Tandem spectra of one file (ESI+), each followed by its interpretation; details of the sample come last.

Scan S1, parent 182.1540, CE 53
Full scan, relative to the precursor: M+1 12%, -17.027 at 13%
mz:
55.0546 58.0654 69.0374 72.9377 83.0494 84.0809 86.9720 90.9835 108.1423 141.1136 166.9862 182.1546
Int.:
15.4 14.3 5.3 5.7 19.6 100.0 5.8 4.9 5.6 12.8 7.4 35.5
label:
[C4H7+ (C7H13NO lost)] [C3H8N+ (C8H12O lost)] - - [C5H7O+ (C6H13N lost)] [C5H10N+ (C6H10O lost)] - - - - - [C11H20NO+ (precursor)]
Result: Composition C11H20NO+; not identified further. RT 257 s.

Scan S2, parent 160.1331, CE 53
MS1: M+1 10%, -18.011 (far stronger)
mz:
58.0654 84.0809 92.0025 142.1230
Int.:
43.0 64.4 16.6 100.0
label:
[C3H8N+ (C5H10O2 lost)] [C5H10N+ (C3H8O2 lost)] - [C8H16NO+ (H2O lost)]
Result: Composition C8H18NO2+; not identified further. RT 429 s.

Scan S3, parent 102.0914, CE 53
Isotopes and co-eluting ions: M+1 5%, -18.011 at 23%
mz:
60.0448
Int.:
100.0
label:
[C2H6NO+ (C3H6 lost)]
Result: Composition C5H12NO+; not identified further. RT 329 s.

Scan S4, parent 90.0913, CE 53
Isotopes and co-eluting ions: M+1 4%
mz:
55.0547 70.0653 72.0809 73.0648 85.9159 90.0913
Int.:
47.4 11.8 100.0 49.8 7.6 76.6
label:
[C4H7+ (H2O + NH3 lost)] - [C4H10N+ (H2O lost)] [C4H9O+ (NH3 lost)] - [C4H12NO+ (precursor)]
Result: Composition C4H12NO+; not identified further. RT 565 s.
Possible structures for C4H11NO [M+H]+ (probability): 0.12 4-Amino-1-butanol, NCCCCO; 0.88 none of these

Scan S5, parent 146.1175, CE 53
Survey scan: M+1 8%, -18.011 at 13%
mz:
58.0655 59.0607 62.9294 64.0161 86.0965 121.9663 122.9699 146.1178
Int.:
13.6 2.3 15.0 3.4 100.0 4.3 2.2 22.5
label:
[C3H8N+ (C4H8O2 lost)] - - - [C5H12N+ (C2H4O2 lost)] - - [C7H16NO2+ (precursor)]
Result: Composition C7H16NO2+; not identified further. RT 536 s.

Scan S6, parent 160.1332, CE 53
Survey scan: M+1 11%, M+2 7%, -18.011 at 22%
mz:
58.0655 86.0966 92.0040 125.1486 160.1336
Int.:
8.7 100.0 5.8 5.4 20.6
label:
[C3H8N+ (C5H10O2 lost)] [C5H12N+ (C3H6O2 lost)] - - [C8H18NO2+ (precursor)]
Result: Composition C8H18NO2+; not identified further. RT 291 s.

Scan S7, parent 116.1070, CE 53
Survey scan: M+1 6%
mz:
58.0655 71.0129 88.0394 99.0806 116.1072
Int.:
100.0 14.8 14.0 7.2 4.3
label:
[C3H8N+ (C3H6O lost)] - - [C6H11O+ (NH3 lost)] [C6H14NO+ (precursor)]
Result: Composition C6H14NO+; not identified further. RT 433 s.

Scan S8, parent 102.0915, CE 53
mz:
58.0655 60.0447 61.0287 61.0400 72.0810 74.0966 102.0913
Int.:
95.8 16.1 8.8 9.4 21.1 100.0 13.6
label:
[C3H8N+ (C2H4O lost)] [C2H6NO+ (C3H6 lost)] - - [C4H10N+ (CH2O lost)] [C4H12N+ (CO lost)] [C5H12NO+ (precursor)]
Result: Composition C5H12NO+; not identified further. RT 374 s.

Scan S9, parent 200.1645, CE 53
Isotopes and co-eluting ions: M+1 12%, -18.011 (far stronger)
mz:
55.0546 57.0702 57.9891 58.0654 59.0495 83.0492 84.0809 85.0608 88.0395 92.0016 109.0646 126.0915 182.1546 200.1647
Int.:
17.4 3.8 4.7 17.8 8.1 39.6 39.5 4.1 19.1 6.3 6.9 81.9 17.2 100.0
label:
[C4H7+ (C7H15NO2 lost)] [C4H9+ (C7H13NO2 lost)] - [C3H8N+ (C8H14O2 lost)] [C3H7O+ (C8H15NO lost)] [C5H7O+ (C6H15NO lost)] [C5H10N+ (C6H12O2 lost)] - [C3H6NO2+ (C8H16 lost)] - [C7H9O+ (C4H13NO lost)] [C7H12NO+ (C4H10O lost)] [C11H20NO+ (H2O lost)] [C11H22NO2+ (precursor)]
Result: Composition C11H22NO2+; not identified further. RT 348 s.

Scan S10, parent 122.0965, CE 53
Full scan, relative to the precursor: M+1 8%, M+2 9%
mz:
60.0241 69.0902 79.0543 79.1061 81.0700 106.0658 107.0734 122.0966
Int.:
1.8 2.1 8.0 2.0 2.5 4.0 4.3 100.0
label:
- - [C6H7+ (C2H5N lost)] - [C6H9+ (C2H3N lost)] [C7H8N+ (CH4 lost)] [C7H9N+•] [C8H12N+ (precursor)]
Result: Composition C8H12N+; not identified further. Class: Pyridines and derivatives. RT 329 s.

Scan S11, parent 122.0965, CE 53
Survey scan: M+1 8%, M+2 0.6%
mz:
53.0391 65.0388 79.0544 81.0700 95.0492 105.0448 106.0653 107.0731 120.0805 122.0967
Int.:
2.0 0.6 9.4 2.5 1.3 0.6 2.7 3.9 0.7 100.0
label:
[C4H5+ (C4H7N lost)] [C5H5+ (C3H7N lost)] [C6H7+ (C2H5N lost)] [C6H9+ (C2H3N lost)] - - [C7H8N+ (CH4 lost)] [C7H9N+•] - [C8H12N+ (precursor)]
Result: Composition C8H12N+; not identified further. RT 283 s.

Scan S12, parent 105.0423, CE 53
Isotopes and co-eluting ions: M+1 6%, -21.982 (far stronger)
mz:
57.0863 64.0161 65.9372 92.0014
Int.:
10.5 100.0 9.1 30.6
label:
- [C2H3NNa+ (C2H3N lost)] - -
Result: Composition C4H6N2Na+; not identified further. Another ion of the same compound would help confirm this. RT 503 s.

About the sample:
MS platform: Thermo Q Exactive Orbitrap
Study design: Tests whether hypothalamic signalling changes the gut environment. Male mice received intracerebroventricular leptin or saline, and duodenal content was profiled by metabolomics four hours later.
Run type: blank
Project: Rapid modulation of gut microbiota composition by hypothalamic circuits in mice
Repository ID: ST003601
